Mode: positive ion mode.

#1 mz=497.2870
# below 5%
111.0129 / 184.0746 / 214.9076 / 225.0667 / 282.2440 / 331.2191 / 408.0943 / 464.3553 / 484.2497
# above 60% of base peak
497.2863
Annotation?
Unassigned. Elutes at 560 s.

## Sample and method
Species: Homo sapiens
Acquired on: maXis
Sample: a blank or control run
Extract: ethyl acetate and methanol
Method: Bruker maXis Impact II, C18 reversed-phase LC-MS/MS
Material: sputum
Clinical group: cystic fibrosis
Title: Longitudinal CF Sputum Samples
MassIVE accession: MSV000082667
